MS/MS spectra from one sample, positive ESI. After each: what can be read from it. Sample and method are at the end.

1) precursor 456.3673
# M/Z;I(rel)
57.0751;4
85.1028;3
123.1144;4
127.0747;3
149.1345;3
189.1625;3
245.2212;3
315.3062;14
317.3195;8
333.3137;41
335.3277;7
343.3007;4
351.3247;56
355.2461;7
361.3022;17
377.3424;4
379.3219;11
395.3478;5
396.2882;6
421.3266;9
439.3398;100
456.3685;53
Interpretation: Ion C26H50NO5+, likely [M+NH4]+ of C26H46O5; structure open. tR 4.0 min.
Assigned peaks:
456.3685 = C26H50NO5+ precursor
439.3398 = C26H47O5+ loss of NH3
379.3219 = C24H43O3+ loss of C2H7NO2
351.3247 = C23H43O2+
343.3007 = C24H39O+
333.3137 = C23H41O+
317.3195 = C23H41+
315.3062 = C23H39+
Structure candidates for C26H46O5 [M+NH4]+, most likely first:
CCCCCCCCCCCCCCCCCC=C1CC(CO)(COC(C)=O)OC1=O (0.46)
none of these (0.54)

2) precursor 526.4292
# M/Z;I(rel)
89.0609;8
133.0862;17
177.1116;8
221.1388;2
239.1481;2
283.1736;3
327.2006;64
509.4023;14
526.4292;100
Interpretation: Ion C27H60NO8+, likely [M+NH4]+ of C27H56O8; structure open. Class: Organooxygen compounds. tR 1.9 min.
Assigned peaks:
526.4292 = C27H60NO8+ precursor
509.4023 = C27H57O8+ loss of NH3
327.2006 = C14H31O8+

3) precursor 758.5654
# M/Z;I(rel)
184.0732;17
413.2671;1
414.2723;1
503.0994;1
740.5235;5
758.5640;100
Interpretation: phosphatidylcholine; PC 34:2; C42H80NO8P; [M+H]+. tR 4.2 min.
Assigned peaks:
758.5640 = C42H81NO8P+ precursor
184.0732 = C5H15NO4P+

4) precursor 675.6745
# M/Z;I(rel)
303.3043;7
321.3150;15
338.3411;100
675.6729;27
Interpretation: Ion formula C44H87N2O2+; adduct and structure open. tR 4.4 min.
Assigned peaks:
675.6729 = C44H87N2O2+ precursor
338.3411 = C22H44NO+
321.3150 = C22H41O+
303.3043 = C22H39+

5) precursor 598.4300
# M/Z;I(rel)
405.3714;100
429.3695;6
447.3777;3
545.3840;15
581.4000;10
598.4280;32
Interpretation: Ion C33H60NO8+, likely [M+NH4]+ of C33H56O8; structure open. tR 3.8 min.
Assigned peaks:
598.4280 = C33H60NO8+ precursor
545.3840 = C33H53O6+ loss of 2 H2O + NH3
405.3714 = C27H49O2+
Structure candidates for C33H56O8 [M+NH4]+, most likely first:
CCCCCCCCCCCCCCCCCCCCCc1cc(O)cc(OC2OC(C(=O)O)C(O)C(O)C2O)c1 (in silico) (0.21)
none of these (0.79)

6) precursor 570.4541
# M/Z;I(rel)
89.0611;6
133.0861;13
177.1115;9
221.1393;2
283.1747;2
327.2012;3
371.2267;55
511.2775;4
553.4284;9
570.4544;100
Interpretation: Ion C29H64NO9+, likely [M+NH4]+ of C29H60O9; structure open. tR 1.8 min.
Assigned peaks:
570.4544 = C29H64NO9+ precursor
553.4284 = C29H61O9+ loss of NH3
371.2267 = C16H35O9+
327.2012 = C14H31O8+
221.1393 = C10H21O5+
177.1115 = C8H17O4+
133.0861 = C6H13O3+
Structure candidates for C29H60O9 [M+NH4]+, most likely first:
CCCCCCCCCCCC(C)OCCOCCOCCOCCOCCOCCOCCOCCO (0.23)
CCCCCCCCCCCCCOCCOCCOCCOCCOCCOCCOCCOCCO (0.06)
CCCCCCC(CCCCCC)OCCOCCOCCOCCOCCOCCOCCOCCO (in silico) (0.03)
none of these (0.68)

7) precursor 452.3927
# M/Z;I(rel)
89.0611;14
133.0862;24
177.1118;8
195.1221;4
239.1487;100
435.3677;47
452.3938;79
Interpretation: Ion C24H54NO6+, likely [M+NH4]+ of C24H50O6; structure open. Class: Organooxygen compounds. tR 2.5 min.
Assigned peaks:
452.3938 = C24H54NO6+ precursor
435.3677 = C24H51O6+ loss of NH3
239.1487 = C10H23O6+
Structure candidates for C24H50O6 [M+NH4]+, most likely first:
CCCCCCCCCCCCCCOCCOCCOCCOCCOCCO (0.43)
CCCCCCCCCCCCC(C)OCCOCCOCCOCCOCCO (in silico) (0.05)
none of these (0.52)

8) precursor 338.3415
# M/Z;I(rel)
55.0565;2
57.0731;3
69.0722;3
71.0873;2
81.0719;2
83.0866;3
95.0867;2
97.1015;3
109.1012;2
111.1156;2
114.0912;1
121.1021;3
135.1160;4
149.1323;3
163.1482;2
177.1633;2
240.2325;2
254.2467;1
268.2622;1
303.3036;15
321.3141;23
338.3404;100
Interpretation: Ion formula C22H44NO+; adduct and structure open. tR 4.4 min.
Assigned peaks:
338.3404 = C22H44NO+ precursor
321.3141 = C22H41O+ loss of NH3
303.3036 = C22H39+ loss of H2O + NH3
268.2622 = C17H34NO+ loss of C5H10
254.2467 = C16H32NO+ loss of C6H12
240.2325 = C15H30NO+ loss of C7H14
177.1633 = C13H21+
163.1482 = C12H19+
149.1323 = C11H17+
135.1160 = C10H15+
121.1021 = C9H13+
114.0912 = C6H12NO+
109.1012 = C8H13+
97.1015 = C7H13+

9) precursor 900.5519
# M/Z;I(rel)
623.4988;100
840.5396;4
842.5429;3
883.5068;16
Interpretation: [M+NH4]+ of PI 38:6, C47H79O13P (rule-based lipid annotation). tR 5.1 min.
Assigned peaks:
840.5396 = C45H79NO11P+ loss of C2H4O2

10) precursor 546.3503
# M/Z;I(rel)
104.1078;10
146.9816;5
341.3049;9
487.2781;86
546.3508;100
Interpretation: LPC 18:0, C26H54NO7P, [M+Na]+ (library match). Branching and the place of the chain on the backbone are not determined. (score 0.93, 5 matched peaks). tR 2.5 min.
Assigned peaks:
546.3508 = C26H54NNaO7P+ precursor
487.2781 = C23H45NaO7P+ loss of C3H9N
341.3049 = C21H41O3+
146.9816 = C2H5NaO4P+
104.1078 = C5H14NO+

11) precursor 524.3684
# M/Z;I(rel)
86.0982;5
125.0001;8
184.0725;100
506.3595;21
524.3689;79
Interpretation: lysophosphatidylcholine; LPC 18:0; C26H54NO7P; [M+H]+. tR 2.1 min.
Assigned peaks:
524.3689 = C26H55NO7P+ precursor
506.3595 = C26H53NO6P+ loss of H2O
184.0725 = C5H15NO4P+
125.0001 = C2H6O4P+

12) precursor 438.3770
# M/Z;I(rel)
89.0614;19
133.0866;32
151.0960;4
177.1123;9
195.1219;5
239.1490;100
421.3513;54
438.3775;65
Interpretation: Ion C23H52NO6+, likely [M+NH4]+ of C23H48O6; structure open. tR 2.1 min.
Assigned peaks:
438.3775 = C23H52NO6+ precursor
421.3513 = C23H49O6+ loss of NH3
239.1490 = C10H23O6+
195.1219 = C8H19O5+
Structure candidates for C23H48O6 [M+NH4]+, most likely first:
2-[2-[2-[2-(2-tridecoxyethoxy)ethoxy]ethoxy]ethoxy]ethanol, CCCCCCCCCCCCCOCCOCCOCCOCCOCCO (0.20)
CCCCCCCCCCCC(C)OCCOCCOCCOCCOCCO (in silico) (0.08)
CC(C)CC(C)CCCC(C)CCOCCOCCOCCOCCOCCO (0.03)
none of these (0.69)

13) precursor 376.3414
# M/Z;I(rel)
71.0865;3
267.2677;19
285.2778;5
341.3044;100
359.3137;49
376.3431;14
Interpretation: Ion C21H46NO4+, likely [M+NH4]+ of C21H42O4; structure open. Class: Glycerolipids. tR 3.7 min.
Assigned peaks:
376.3431 = C21H46NO4+ precursor
341.3044 = C21H41O3+ loss of H2O + NH3
285.2778 = C18H37O2+ loss of C3H9NO2
267.2677 = C18H35O+

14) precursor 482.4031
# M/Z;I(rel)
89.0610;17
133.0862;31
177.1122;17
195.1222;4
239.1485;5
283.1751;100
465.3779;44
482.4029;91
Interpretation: Ion C25H56NO7+, likely [M+NH4]+ of C25H52O7; structure open. tR 2.0 min.
Assigned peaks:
482.4029 = C25H56NO7+ precursor
465.3779 = C25H53O7+ loss of NH3
283.1751 = C12H27O7+
239.1485 = C10H23O6+
195.1222 = C8H19O5+
Structure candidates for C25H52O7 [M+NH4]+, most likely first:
CCCCCCCCCCCCCOCCOCCOCCOCCOCCOCCO (0.22)
CCCCCCCCCCCC(C)OCCOCCOCCOCCOCCOCCO (in silico) (0.10)
none of these (0.68)

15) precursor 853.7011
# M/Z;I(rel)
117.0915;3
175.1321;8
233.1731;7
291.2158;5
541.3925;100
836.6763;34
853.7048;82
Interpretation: No annotation. tR 5.0 min.

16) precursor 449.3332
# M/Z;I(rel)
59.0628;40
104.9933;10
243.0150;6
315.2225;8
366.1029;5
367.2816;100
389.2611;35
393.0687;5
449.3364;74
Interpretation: Not annotated. tR 3.2 min.

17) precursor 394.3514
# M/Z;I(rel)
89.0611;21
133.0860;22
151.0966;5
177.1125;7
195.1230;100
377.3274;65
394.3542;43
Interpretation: Ion C21H48NO5+, likely [M+NH4]+ of C21H44O5; structure open. Class: Organooxygen compounds. tR 2.1 min.
Assigned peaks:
394.3542 = C21H48NO5+ precursor
377.3274 = C21H45O5+ loss of NH3
195.1230 = C8H19O5+
151.0966 = C6H15O4+
Structure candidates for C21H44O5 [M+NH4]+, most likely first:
2-[2-[2-(2-tridecoxyethoxy)ethoxy]ethoxy]ethanol, CCCCCCCCCCCCCOCCOCCOCCOCCO (0.26)
2-[2-[2-[2-(11-methyldodecoxy)ethoxy]ethoxy]ethoxy]ethanol, CC(C)CCCCCCCCCCOCCOCCOCCOCCO (0.03)
none of these (0.71)

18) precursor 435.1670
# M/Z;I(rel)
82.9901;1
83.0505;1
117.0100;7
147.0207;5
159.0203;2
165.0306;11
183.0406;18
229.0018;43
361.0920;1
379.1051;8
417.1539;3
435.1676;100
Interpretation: Ion C19H33O7P2+, likely [M+H]+ of C19H32O7P2; structure open. tR 1.8 min.
Assigned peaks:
435.1676 = C19H33O7P2+ precursor
229.0018 = C5H11O6P2+
165.0306 = C5H10O4P+
159.0203 = C6H8O3P+
147.0207 = C5H8O3P+
Structure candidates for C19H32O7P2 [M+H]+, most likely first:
CC(C)(C)c1ccc(OP2OCC(CO)(COP(O)O)CO2)c(C(C)(C)C)c1 (in silico) (0.20)
none of these (0.80)

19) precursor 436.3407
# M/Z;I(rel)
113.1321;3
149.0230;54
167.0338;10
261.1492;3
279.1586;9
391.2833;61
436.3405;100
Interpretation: Ion C26H46NO4+, likely [M+NH4]+ of C26H42O4; structure open. tR 3.9 min.
Assigned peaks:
436.3405 = C26H46NO4+ precursor
391.2833 = C24H39O4+ loss of C2H7N
279.1586 = C16H23O4+
167.0338 = C8H7O4+
149.0230 = C8H5O3+
113.1321 = C8H17+

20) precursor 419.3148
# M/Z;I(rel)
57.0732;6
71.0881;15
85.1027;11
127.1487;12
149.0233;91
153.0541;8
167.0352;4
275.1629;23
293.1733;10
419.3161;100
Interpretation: Ion formula C26H43O4+; adduct and structure open. tR 4.9 min.
Assigned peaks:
419.3161 = C26H43O4+ precursor
293.1733 = C17H25O4+
275.1629 = C17H23O3+
153.0541 = C8H9O3+
149.0233 = C8H5O3+
127.1487 = C9H19+

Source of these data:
Source: Rattus norvegicus
Method: RP LC-QTOF
Material: plasma
Strain: high responder to training (HRT)
Sex: Female
Treatment: untrained control
Time: 106 week of age
Project: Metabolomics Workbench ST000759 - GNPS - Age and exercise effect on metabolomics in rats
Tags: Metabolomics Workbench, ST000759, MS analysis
